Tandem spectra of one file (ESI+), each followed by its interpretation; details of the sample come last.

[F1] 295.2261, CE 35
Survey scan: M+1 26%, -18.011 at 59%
strong (>30%): 277.214 [C18H29O2+ (loss of H2O)] 79.054 [C6H7+] 81.069 [C6H9+] 61.987 85.971
Assignment: The ion is C18H31O3+. (p = 1.00). Eluted at 5.0 min.

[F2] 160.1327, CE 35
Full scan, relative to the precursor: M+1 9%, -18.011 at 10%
strong (>30%): 100.112 [C6H14N+ (loss of C2H4O2)] 160.132 [C8H18NO2+ (precursor)]
medium (5-30%): 101.059 [C5H9O2+ (loss of C3H9N)] 93.036 89.967 66.986 62.989
Assignment: The ion is C8H18NO2+. (p = 0.98). Eluted at 5.0 min.

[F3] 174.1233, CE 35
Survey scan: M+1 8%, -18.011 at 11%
strong (>30%): 71.060 [C3H7N2+ (loss of C4H9NO2)] 174.123 [C7H16N3O2+ (precursor)] 87.044 [C4H7O2+ (loss of C3H9N3)] 57.044 [C2H5N2+ (loss of C5H11NO2)]
medium (5-30%): 97.076 [C5H9N2+ (loss of C2H7NO2)] 87.046 104.070 [C4H10NO2+ (loss of C3H6N2)] 86.060 [C4H8NO+ (loss of C3H8N2O)]
Assignment: C7H16N3O2+; most likely C7H15N3O2 as [M+H]+. No structure assigned. Likely class: Carboxylic acids and derivatives. (p = 0.96). Eluted at 5.0 min.
Ranked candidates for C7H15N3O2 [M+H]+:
  CN=C(NC)NCCCC(=O)O (in silico): 21%
  something else: 79%

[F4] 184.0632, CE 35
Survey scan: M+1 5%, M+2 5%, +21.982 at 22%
strong (>30%): 104.106 [C5H14NO+ (loss of SO3)] 184.063 [C5H14NO4S+ (precursor)]
medium (5-30%): 60.080 [C3H10N+ (loss of C2H4O4S)] 86.096 [C5H12N+ (loss of H2O4S)]
weak (<5%): 115.062 82.022
Assignment: The ion is C5H14NO4S+. (p = 1.00). Eluted at 5.0 min.

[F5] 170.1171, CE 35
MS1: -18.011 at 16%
strong (>30%): 152.106 [C9H14NO+ (loss of H2O)] 170.117 [C9H16NO2+ (precursor)] 124.112 [C8H14N+ (loss of CH2O2)] 93.057 [C6H7N+•]
medium (5-30%): 108.080 [C7H10N+ (loss of C2H6O2)] 67.054 [C5H7+ (loss of C4H9NO2)] 69.982 129.028 71.049 [C4H7O+ (loss of C5H9NO)] 61.075
Assignment: The ion is C9H16NO2+. (p = 1.00). Eluted at 5.0 min.

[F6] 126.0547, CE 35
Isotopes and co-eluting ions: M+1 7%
strong (>30%): 86.060
medium (5-30%): 111.055 69.033 [C4H5O+ (loss of C2H3NO)] 119.913 80.048 [C5H6N+ (loss of CH2O2)]
Assignment: The ion is C6H8NO2+. (p = 0.99). Eluted at 5.0 min.
Ranked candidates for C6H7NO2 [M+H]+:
  1-(2-oxoethenyl)pyrrolidin-2-one, O=C=CN1CCCC1=O: 11%
  something else: 89%

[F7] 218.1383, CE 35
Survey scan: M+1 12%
strong (>30%): 85.028 [C4H5O2+ (loss of C6H15NO2)]
medium (5-30%): 218.138 [C10H20NO4+ (precursor)] 60.080 [C3H10N+ (loss of C7H10O4)] 77.008
Assignment: The ion is C10H20NO4+. (p = 1.00). Eluted at 5.0 min.

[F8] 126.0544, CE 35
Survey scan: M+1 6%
strong (>30%): 126.054 [C6H8NO2+ (precursor)]
medium (5-30%): 53.038 [C4H5+ (loss of C2H3NO2)] 81.033 [C5H5O+ (loss of CH3NO)] 71.012 [C3H3O2+ (loss of C3H5N)]
weak (<5%): 56.049 [C3H6N+ (loss of C3H2O2)] 70.065 [C4H8N+ (loss of C2O2)] 98.059 [C5H8NO+ (loss of CO)] 80.049 [C5H6N+ (loss of CH2O2)] 54.034 [C3H4N+ (loss of C3H4O2)] 55.018 [C3H3O+ (loss of C3H5NO)] 109.028 [C6H5O2+ (loss of NH3)] 68.997 [C3HO2+ (loss of C3H7N)] 53.040 58.065 55.054 [C4H7+ (loss of C2HNO2)] 57.033 [C3H5O+ (loss of C3H3NO)] 84.959 55.915
Assignment: The ion is C6H8NO2+. (p = 1.00). Eluted at 5.0 min.

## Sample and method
Species: Homo sapiens
Mass spectrometer: Obitrap ID-X Tribrid
Study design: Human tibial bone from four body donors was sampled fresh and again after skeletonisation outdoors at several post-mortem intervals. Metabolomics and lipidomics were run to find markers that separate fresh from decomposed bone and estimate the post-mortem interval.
Sample: time: 872 days post-mortem; method: HILIC, positive ESI, metabolomics; material: tibial bone; clinical group: deceased body donor; decomposition stage: Skeletonised
Title: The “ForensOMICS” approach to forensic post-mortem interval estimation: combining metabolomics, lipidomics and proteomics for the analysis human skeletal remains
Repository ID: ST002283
